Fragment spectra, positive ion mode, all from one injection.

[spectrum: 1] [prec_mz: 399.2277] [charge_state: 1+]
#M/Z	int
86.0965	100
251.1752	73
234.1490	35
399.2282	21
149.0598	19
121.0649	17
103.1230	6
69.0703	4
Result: Likely formula C23H30N2O4 ([M+H]+, ion C23H31N2O4+). Class: Phenols. RT 3.7 min.
Fragment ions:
- 399.2282 C23H31N2O4+ (precursor)
- 251.1752 C14H23N2O2+ loss of C9H8O2
- 234.1490 C14H20NO2+ loss of C9H11NO2
- 149.0598 C9H9O2+
- 121.0649 C8H9O+
- 103.1230 C5H15N2+
- 86.0965 C5H12N+
- 69.0703 C5H9+

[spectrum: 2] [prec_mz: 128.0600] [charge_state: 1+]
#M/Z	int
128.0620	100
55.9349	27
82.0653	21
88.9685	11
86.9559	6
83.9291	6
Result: No annotation. RT 3.7 min.

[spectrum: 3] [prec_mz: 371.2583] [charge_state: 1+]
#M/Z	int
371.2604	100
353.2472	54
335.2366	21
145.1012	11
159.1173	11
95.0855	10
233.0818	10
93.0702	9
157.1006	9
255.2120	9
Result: Not annotated. RT 3.7 min.

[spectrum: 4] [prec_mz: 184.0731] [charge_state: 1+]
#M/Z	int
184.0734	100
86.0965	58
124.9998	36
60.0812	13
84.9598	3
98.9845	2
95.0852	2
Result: Composition C5H15NO4P+; not identified further. RT 3.8 min.
Fragment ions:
- 184.0734 C5H15NO4P+ (precursor)
- 124.9998 C2H6O4P+ loss of C3H9N
- 98.9845 H4O4P+ loss of C5H11N
- 86.0965 C5H12N+ loss of H3PO4
- 60.0812 C3H10N+ loss of C2H5O4P

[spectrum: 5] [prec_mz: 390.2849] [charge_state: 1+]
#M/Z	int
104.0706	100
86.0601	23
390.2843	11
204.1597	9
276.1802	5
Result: Best ion formula, uncertain: C20H40NO6+. This ion alone may not settle the call. RT 3.8 min.
Fragment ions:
- 390.2843 C20H40NO6+ (precursor)
- 276.1802 C13H26NO5+ loss of C7H14O
- 204.1597 C10H22NO3+ loss of C10H18O3

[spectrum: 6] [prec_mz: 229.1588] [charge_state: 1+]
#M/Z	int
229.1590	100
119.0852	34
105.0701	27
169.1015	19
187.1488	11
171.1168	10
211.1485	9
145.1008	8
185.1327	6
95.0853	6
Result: Precursor ion composition C16H21O+; no structure assigned. RT 4.1 min.
Fragment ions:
- 229.1590 C16H21O+ (precursor)
- 211.1485 C16H19+ loss of H2O
- 187.1488 C14H19+ loss of C2H2O
- 185.1327 C14H17+ loss of C2H4O
- 171.1168 C13H15+ loss of C3H6O
- 169.1015 C13H13+ loss of C3H8O
- 145.1008 C11H13+ loss of C5H8O
- 119.0852 C9H11+ loss of C7H10O
- 105.0701 C8H9+ loss of C8H12O
- 95.0853 C7H11+ loss of C9H10O

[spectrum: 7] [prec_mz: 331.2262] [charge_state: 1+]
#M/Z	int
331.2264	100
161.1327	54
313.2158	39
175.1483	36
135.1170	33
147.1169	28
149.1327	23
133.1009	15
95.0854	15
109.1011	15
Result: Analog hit: Muricholic acid | CC(CCC(=O)O)C1CCC2C3C(O)C(O)C4CC(O)CCC4(C)C3CCC12C | [M+H-2H2O]+ | delta -42.0470 | -C3H6. That gives C21H31O3+. The link is tentative. RT 4.1 min.
Fragment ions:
- 331.2264 C21H31O3+ (precursor)
- 313.2158 C21H29O2+ loss of H2O
- 175.1483 C13H19+ loss of C8H12O3
- 161.1327 C12H17+ loss of C9H14O3
- 149.1327 C11H17+ loss of C10H14O3
- 147.1169 C11H15+ loss of C10H16O3
- 135.1170 C10H15+ loss of C11H16O3
- 133.1009 C10H13+ loss of C11H18O3
- 109.1011 C8H13+
- 95.0854 C7H11+

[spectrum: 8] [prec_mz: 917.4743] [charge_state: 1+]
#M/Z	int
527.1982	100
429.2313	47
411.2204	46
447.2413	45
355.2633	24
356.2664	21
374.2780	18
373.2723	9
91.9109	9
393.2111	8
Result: No confident match or formula. RT 4.3 min.

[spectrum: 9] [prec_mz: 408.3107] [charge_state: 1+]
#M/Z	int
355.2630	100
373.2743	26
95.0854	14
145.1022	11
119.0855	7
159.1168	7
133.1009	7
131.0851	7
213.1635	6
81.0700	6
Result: Composition C24H42NO4+; not identified further. RT 4.3 min.
Ranked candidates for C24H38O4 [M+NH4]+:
- Apocholic acid, CC(CCC(=O)O)C1CCC2=C3CCC4CC(O)CCC4(C)C3CC(O)C21C: 0.37
- 7alpha-hydroxy-3-oxo-5beta-cholan-24-oate, CC(CCC(=O)O)C1CCC2C3C(O)CC4CC(=O)CCC4(C)C3CCC12C: 0.07
- other: 0.56
Fragment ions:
- 373.2743 C24H37O3+ loss of H2O + NH3
- 355.2630 C24H35O2+ loss of 2 H2O + NH3
- 213.1635 C16H21+ loss of C8H21NO4
- 159.1168 C12H15+
- 133.1009 C10H13+
- 131.0851 C10H11+
- 119.0855 C9H11+
- 95.0854 C7H11+
- 81.0700 C6H9+

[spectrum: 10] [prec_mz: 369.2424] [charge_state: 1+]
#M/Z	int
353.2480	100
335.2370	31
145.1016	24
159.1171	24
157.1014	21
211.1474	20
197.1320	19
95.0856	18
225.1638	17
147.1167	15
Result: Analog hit: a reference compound | C=CCCOC(=O)CCC(C)C1CCC2C3CC(=O)C4CC(=O)CCC4(C)C3CC(=O)C12C | [M+H]+ | delta -88.0524 | -C4H8O2. Likely C24H32O3, observed as [M+H]+. Treat the relationship as a lead only. RT 4.4 min.
Fragment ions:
- 225.1638 C17H21+ loss of C7H12O3
- 211.1474 C16H19+ loss of C8H14O3
- 197.1320 C15H17+ loss of C9H16O3
- 159.1171 C12H15+
- 157.1014 C12H13+
- 147.1167 C11H15+
- 145.1016 C11H13+
- 95.0856 C7H11+

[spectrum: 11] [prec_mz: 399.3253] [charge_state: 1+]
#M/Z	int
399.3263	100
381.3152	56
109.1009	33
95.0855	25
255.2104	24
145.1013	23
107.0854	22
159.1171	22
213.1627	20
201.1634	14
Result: Composition C27H43O2+; not identified further. RT 4.4 min.
Fragment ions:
- 399.3263 C27H43O2+ (precursor)
- 381.3152 C27H41O+ loss of H2O
- 255.2104 C19H27+ loss of C8H16O2
- 201.1634 C15H21+ loss of C12H22O2
- 159.1171 C12H15+
- 145.1013 C11H13+
- 109.1009 C8H13+
- 107.0854 C8H11+
- 95.0855 C7H11+

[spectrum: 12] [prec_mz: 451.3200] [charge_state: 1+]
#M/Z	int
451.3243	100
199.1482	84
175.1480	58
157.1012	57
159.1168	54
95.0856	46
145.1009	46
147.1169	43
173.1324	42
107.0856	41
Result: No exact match. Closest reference: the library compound, CC(=CCCC(C)C1CCC2(C)C3=CCC4C(C)(C)C(=O)CCC4(C)C3CCC12C)C(=O)O ([M+H]+ 455.3520), shifted by -4.0313 (-H4). Ion C30H43O3+, neutral C30H42O3. The link is tentative. RT 4.5 min.
Fragment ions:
- 451.3243 C30H43O3+ (precursor)
- 199.1482 C15H19+
- 175.1480 C13H19+
- 173.1324 C13H17+
- 159.1168 C12H15+
- 157.1012 C12H13+
- 147.1169 C11H15+
- 145.1009 C11H13+
- 107.0856 C8H11+
- 95.0856 C7H11+

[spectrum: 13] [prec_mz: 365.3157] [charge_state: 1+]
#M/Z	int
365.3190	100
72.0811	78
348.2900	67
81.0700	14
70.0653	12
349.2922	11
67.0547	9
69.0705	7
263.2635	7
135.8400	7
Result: Unknown. RT 4.6 min.

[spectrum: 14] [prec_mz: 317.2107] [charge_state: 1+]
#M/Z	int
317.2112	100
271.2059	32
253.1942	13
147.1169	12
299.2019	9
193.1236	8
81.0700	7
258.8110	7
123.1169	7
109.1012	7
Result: Composition C20H29O3+; not identified further. RT 4.8 min.
Fragment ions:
- 317.2112 C20H29O3+ (precursor)
- 271.2059 C19H27O+ loss of CH2O2
- 253.1942 C19H25+ loss of CH2O2 + H2O
- 147.1169 C11H15+ loss of C9H14O3
- 123.1169 C9H15+ loss of C11H14O3
- 109.1012 C8H13+
- 81.0700 C6H9+

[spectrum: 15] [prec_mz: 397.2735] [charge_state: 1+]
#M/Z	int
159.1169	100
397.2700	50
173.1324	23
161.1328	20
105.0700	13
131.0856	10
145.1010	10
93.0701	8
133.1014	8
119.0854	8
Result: Best ion formula, uncertain: C26H37O3+. RT 4.8 min.
Fragment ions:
- 397.2700 C26H37O3+ (precursor)
- 173.1324 C13H17+
- 161.1328 C12H17+
- 159.1169 C12H15+
- 145.1010 C11H13+
- 133.1014 C10H13+
- 131.0856 C10H11+
- 119.0854 C9H11+
- 105.0700 C8H9+
- 93.0701 C7H9+

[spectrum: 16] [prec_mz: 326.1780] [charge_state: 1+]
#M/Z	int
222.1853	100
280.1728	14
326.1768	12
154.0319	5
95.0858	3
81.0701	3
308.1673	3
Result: Composition C17H28NO3S+; not identified further. RT 4.8 min.
Fragment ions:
- 326.1768 C17H28NO3S+ (precursor)
- 280.1728 C16H26NOS+ loss of CH2O2
- 222.1853 C14H24NO+ loss of C3H4O2S
- 154.0319 C7H8NOS+ loss of C10H20O2

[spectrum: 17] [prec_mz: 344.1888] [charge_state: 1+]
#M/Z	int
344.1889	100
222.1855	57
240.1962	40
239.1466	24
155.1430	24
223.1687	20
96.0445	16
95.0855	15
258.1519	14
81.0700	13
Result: Likely formula C17H29NO4S ([M+H]+, ion C17H30NO4S+). Class: Carboxylic acids and derivatives. RT 4.8 min.
Fragment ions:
- 344.1889 C17H30NO4S+ (precursor)
- 258.1519 C13H24NO2S+ loss of C4H6O2
- 240.1962 C14H26NO2+ loss of C3H4O2S
- 239.1466 C14H23OS+ loss of C3H7NO3
- 223.1687 C14H23O2+ loss of C3H7NO2S
- 222.1855 C14H24NO+ loss of C3H6O3S
- 155.1430 C10H19O+ loss of C7H11NO3S
- 96.0445 C5H6NO+
- 95.0855 C7H11+
- 81.0700 C6H9+

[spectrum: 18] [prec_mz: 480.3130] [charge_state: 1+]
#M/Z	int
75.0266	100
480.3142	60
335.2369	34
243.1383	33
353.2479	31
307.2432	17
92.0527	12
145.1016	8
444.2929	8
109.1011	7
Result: Likely formula C27H45NO4S ([M+H]+, ion C27H46NO4S+). RT 4.8 min.
Ranked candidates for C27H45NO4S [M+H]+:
- CSCCNC(=O)CCC(C)C1CCC2C3C(O)CC4CC(O)CCC4(C)C3CC(=O)C12C (in silico): 0.19
- other: 0.81
Fragment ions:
- 480.3142 C27H46NO4S+ (precursor)
- 444.2929 C27H42NO2S+ loss of 2 H2O
- 353.2479 C24H33O2+ loss of C3H13NO2S
- 335.2369 C24H31O+ loss of C3H15NO3S
- 243.1383 C16H19O2+
- 145.1016 C11H13+
- 109.1011 C8H13+
- 92.0527 C3H10NS+
- 75.0266 C3H7S+

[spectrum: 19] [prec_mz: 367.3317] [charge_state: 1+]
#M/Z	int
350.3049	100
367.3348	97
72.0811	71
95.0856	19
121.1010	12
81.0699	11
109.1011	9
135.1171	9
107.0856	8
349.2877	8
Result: No confident match or formula. RT 4.9 min.

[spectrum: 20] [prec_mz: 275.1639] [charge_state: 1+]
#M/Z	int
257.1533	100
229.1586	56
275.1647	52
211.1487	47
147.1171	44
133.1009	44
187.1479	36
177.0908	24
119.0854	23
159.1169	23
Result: Composition C17H23O3+; not identified further. RT 4.9 min.
Fragment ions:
- 275.1647 C17H23O3+ (precursor)
- 257.1533 C17H21O2+ loss of H2O
- 229.1586 C16H21O+ loss of CH2O2
- 211.1487 C16H19+ loss of CH2O2 + H2O
- 187.1479 C14H19+ loss of C3H4O3
- 177.0908 C11H13O2+ loss of C6H10O
- 159.1169 C12H15+ loss of C5H8O3
- 147.1171 C11H15+ loss of C6H8O3
- 133.1009 C10H13+ loss of C7H10O3
- 119.0854 C9H11+ loss of C8H12O3

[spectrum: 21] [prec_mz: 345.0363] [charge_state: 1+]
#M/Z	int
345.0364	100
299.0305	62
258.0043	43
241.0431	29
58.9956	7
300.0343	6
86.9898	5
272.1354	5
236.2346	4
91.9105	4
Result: Likely formula C16H12N2O3S2 ([M+H]+, ion C16H13N2O3S2+). RT 5.0 min.
Ranked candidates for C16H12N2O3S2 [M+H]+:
- O=C(O)C1CSC(C2=NC3=CC(C=c4cc(O)ccc4=C3)S2)=N1: 0.12
- COc1ccc2c(ccc3nc(C4=NC(C(=O)O)CS4)sc32)c1 (in silico): 0.10
- O=C(O)C1CSC(c2cc(O)c3c(c2)Sc2ccccc2N3)=N1 (in silico): 0.03
- other: 0.75
Fragment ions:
- 345.0364 C16H13N2O3S2+ (precursor)
- 299.0305 C15H11N2OS2+ loss of CH2O2
- 258.0043 C13H8NOS2+ loss of C3H5NO2
- 241.0431 C13H9N2OS+ loss of C3H4O2S
- 86.9898 C3H3OS+
- 58.9956 C2H3S+

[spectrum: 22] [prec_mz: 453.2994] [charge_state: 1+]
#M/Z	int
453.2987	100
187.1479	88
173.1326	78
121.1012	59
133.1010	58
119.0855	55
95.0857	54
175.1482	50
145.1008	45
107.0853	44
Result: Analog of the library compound (CC1(C(=O)O)CCC2(C)CCC3(C)C(=C2C1)CC(=O)C1C2(C)CCC(=O)C(C)(C)C2CCC13C); mass difference -16.0313, -CH4. Likely C29H40O4, observed as [M+H]+. The formula is firmer than the structure. RT 5.0 min.
Fragment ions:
- 453.2987 C29H41O4+ (precursor)
- 187.1479 C14H19+
- 175.1482 C13H19+
- 173.1326 C13H17+
- 145.1008 C11H13+
- 133.1010 C10H13+
- 121.1012 C9H13+
- 119.0855 C9H11+
- 107.0853 C8H11+
- 95.0857 C7H11+

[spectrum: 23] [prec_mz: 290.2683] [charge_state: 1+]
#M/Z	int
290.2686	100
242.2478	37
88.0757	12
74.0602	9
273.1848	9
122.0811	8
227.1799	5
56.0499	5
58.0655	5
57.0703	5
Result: Composition C16H36NO3+; not identified further. Class: Organonitrogen compounds. RT 5.1 min.
Ranked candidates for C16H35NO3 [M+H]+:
- N,N-bis(2-hydroxyethyl)dodecan-1-amine oxide, CCCCCCCCCCCC[N+]([O-])(CCO)CCO: 0.52
- other: 0.48
Fragment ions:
- 290.2686 C16H36NO3+ (precursor)
- 242.2478 C15H32NO+ loss of CH4O2
- 122.0811 C4H12NO3+ loss of C12H24
- 88.0757 C4H10NO+
- 74.0602 C3H8NO+
- 58.0655 C3H8N+
- 57.0703 C4H9+
- 56.0499 C3H6N+

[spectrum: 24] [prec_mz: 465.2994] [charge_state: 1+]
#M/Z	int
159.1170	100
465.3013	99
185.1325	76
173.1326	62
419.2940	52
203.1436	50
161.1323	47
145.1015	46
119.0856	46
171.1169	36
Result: Composition C30H41O4+; not identified further. RT 5.3 min.
Fragment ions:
- 465.3013 C30H41O4+ (precursor)
- 419.2940 C29H39O2+ loss of CH2O2
- 203.1436 C14H19O+
- 185.1325 C14H17+
- 173.1326 C13H17+
- 171.1169 C13H15+
- 161.1323 C12H17+
- 159.1170 C12H15+
- 145.1015 C11H13+
- 119.0856 C9H11+

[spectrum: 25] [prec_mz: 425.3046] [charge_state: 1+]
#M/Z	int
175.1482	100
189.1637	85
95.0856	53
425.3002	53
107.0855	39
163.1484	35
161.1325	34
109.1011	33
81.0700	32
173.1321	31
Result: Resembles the [M+H]+ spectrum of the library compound (CC(=CCCC(C)C1CCC2(C)C3=CCC4C(C)(C)C(=O)CCC4(C)C3CCC12C)C(=O)O, m/z 455.3520); the precursor differs by -C2H6. Likely C28H40O3, observed as [M+H]+. Treat the relationship as a lead only. RT 5.4 min.
Fragment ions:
- 425.3002 C28H41O3+ (precursor)
- 189.1637 C14H21+
- 175.1482 C13H19+
- 173.1321 C13H17+
- 163.1484 C12H19+
- 161.1325 C12H17+
- 109.1011 C8H13+
- 107.0855 C8H11+
- 95.0856 C7H11+
- 81.0700 C6H9+

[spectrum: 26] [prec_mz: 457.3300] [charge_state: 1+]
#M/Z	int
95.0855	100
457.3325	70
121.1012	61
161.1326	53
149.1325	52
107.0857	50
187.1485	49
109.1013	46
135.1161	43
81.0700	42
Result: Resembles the [M+H]+ spectrum of Betulonic acid (C=C(C)C1CCC2(C(=O)O)CCC3(C)C(CCC4C5(C)CCC(=O)C(C)(C)C5CCC43C)C12, m/z 455.3520); the precursor differs by +O -CH2. Ion C29H45O4+, neutral C29H44O4. The scaffold is a hypothesis. RT 5.4 min.
Fragment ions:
- 457.3325 C29H45O4+ (precursor)
- 187.1485 C14H19+
- 161.1326 C12H17+
- 149.1325 C11H17+
- 135.1161 C10H15+
- 121.1012 C9H13+
- 109.1013 C8H13+
- 107.0857 C8H11+
- 95.0855 C7H11+
- 81.0700 C6H9+

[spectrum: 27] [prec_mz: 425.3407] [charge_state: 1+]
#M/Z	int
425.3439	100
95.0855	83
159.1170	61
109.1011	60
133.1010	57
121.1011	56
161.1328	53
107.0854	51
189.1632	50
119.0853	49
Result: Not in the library, but it fragments like a known compound (CC(=CCCC(C)C1CCC2(C)C3=CCC4C(C)(C)C(=O)CCC4(C)C3CCC12C)C(=O)O) offset by -30.0106 = -CH2O. Likely C29H44O2, observed as [M+H]+. Treat the relationship as a lead only. RT 5.7 min.
Fragment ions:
- 425.3439 C29H45O2+ (precursor)
- 189.1632 C14H21+
- 161.1328 C12H17+
- 159.1170 C12H15+
- 133.1010 C10H13+
- 121.1011 C9H13+
- 119.0853 C9H11+
- 109.1011 C8H13+
- 107.0854 C8H11+
- 95.0855 C7H11+

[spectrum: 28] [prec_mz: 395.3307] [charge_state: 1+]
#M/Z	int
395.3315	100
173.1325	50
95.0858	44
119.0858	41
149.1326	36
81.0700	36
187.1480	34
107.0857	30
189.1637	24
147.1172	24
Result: Composition C28H43O+; not identified further. RT 5.9 min.
Fragment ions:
- 395.3315 C28H43O+ (precursor)
- 189.1637 C14H21+
- 187.1480 C14H19+
- 173.1325 C13H17+
- 149.1326 C11H17+
- 147.1172 C11H15+
- 119.0858 C9H11+
- 107.0857 C8H11+
- 95.0858 C7H11+
- 81.0700 C6H9+

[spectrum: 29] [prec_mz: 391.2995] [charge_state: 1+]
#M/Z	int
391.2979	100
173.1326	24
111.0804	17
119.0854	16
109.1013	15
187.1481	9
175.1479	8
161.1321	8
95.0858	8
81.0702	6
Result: Composition C28H39O+; not identified further. This ion alone may not settle the call. RT 6.1 min.
Fragment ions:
- 391.2979 C28H39O+ (precursor)
- 187.1481 C14H19+
- 175.1479 C13H19+
- 173.1326 C13H17+
- 161.1321 C12H17+
- 119.0854 C9H11+
- 111.0804 C7H11O+
- 109.1013 C8H13+
- 95.0858 C7H11+
- 81.0702 C6H9+

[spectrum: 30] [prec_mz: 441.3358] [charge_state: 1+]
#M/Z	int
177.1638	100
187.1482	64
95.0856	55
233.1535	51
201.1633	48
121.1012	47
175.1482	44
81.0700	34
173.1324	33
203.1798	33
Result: Composition C29H45O3+; not identified further. Class: Prenol lipids. RT 6.4 min.
Fragment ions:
- 233.1535 C15H21O2+
- 203.1798 C15H23+
- 201.1633 C15H21+
- 187.1482 C14H19+
- 177.1638 C13H21+
- 175.1482 C13H19+
- 173.1324 C13H17+
- 121.1012 C9H13+
- 95.0856 C7H11+
- 81.0700 C6H9+

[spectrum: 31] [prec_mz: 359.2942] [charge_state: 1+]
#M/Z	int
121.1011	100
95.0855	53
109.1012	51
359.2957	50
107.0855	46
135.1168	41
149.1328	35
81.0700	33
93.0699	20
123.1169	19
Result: Composition C24H39O2+; not identified further. Class: Steroids and steroid derivatives. RT 6.6 min.
Fragment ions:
- 359.2957 C24H39O2+ (precursor)
- 149.1328 C11H17+
- 135.1168 C10H15+
- 123.1169 C9H15+
- 121.1011 C9H13+
- 109.1012 C8H13+
- 107.0855 C8H11+
- 95.0855 C7H11+
- 93.0699 C7H9+
- 81.0700 C6H9+

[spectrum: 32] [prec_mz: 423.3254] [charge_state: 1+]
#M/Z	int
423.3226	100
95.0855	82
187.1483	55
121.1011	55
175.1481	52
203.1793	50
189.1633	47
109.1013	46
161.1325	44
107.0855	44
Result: No confident match or formula. RT 6.6 min.

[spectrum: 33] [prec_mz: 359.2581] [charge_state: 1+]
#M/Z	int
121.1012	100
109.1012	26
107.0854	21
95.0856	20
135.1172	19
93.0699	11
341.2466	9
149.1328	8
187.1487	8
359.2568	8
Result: Composition C23H35O3+; not identified further. Class: Steroids and steroid derivatives. RT 6.6 min.
Fragment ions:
- 359.2568 C23H35O3+ (precursor)
- 341.2466 C23H33O2+ loss of H2O
- 187.1487 C14H19+ loss of C9H16O3
- 149.1328 C11H17+
- 135.1172 C10H15+
- 121.1012 C9H13+
- 109.1012 C8H13+
- 107.0854 C8H11+
- 95.0856 C7H11+
- 93.0699 C7H9+

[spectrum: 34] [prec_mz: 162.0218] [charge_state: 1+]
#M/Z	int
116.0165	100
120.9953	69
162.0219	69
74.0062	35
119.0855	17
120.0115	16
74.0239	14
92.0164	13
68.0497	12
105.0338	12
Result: Composition C5H8NO3S+; not identified further. RT 6.7 min.
Fragment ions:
- 162.0219 C5H8NO3S+ (precursor)
- 120.9953 C3H5O3S+ loss of C2H3N
- 120.0115 C3H6NO2S+ loss of C2H2O
- 116.0165 C4H6NOS+ loss of CH2O2
- 92.0164 C2H6NOS+ loss of C3H2O2
- 74.0239 C2H4NO2+ loss of C3H4OS
- 74.0062 C2H4NS+ loss of C3H4O3
- 68.0497 C4H6N+ loss of CH2O3S

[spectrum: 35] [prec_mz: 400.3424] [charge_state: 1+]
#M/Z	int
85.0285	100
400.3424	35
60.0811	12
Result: Composition C23H46NO4+; not identified further. Class: Fatty Acyls. RT 6.7 min.
Fragment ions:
- 400.3424 C23H46NO4+ (precursor)
- 85.0285 C4H5O2+
- 60.0811 C3H10N+

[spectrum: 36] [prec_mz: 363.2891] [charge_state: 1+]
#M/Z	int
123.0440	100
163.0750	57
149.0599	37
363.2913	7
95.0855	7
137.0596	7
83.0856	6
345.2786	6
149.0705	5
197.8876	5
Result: Composition C23H39O3+; not identified further. RT 6.8 min.
Fragment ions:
- 363.2913 C23H39O3+ (precursor)
- 345.2786 C23H37O2+ loss of H2O
- 163.0750 C10H11O2+
- 149.0599 C9H9O2+
- 137.0596 C8H9O2+
- 123.0440 C7H7O2+
- 95.0855 C7H11+
- 83.0856 C6H11+

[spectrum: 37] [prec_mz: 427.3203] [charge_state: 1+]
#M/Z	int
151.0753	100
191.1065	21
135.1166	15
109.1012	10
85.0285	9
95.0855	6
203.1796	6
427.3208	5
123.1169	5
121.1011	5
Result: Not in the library, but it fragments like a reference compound (CC(C)=CCCC(C)=CCCC(C)=CCC=C(C)CCc1cc(O)cc(O)c1O) offset by +28.0313 = +C2H4. Formula C28H42O3, [M+H]+. The scaffold is a hypothesis. RT 6.9 min.
Fragment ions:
- 427.3208 C28H43O3+ (precursor)
- 203.1796 C15H23+
- 191.1065 C12H15O2+
- 151.0753 C9H11O2+
- 135.1166 C10H15+
- 123.1169 C9H15+
- 121.1011 C9H13+
- 109.1012 C8H13+
- 95.0855 C7H11+

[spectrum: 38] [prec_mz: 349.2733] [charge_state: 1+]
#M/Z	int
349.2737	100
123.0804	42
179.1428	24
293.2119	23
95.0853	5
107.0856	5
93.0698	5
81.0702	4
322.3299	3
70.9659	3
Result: Composition C22H37O3+; not identified further. RT 7.0 min.
Fragment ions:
- 349.2737 C22H37O3+ (precursor)
- 293.2119 C18H29O3+ loss of C4H8
- 179.1428 C12H19O+ loss of C10H18O2
- 123.0804 C8H11O+
- 107.0856 C8H11+
- 95.0853 C7H11+
- 93.0698 C7H9+
- 81.0702 C6H9+

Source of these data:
Species: Mus musculus
Acquired on: Q Exactive
Sample: material: feces; social defeat: SD; strain: C57BL/6N; setting: normal light:dark cycle; treatment: heat-killed Mycobacterium vaccae immunization (vs vehicle); time: day -1; latitude and longitude as deposited: 40.10 N, 107.25 W; method: C18 reverse phase, positive mode, Q Exactive
Data set: ONR Primary - Stool
MassIVE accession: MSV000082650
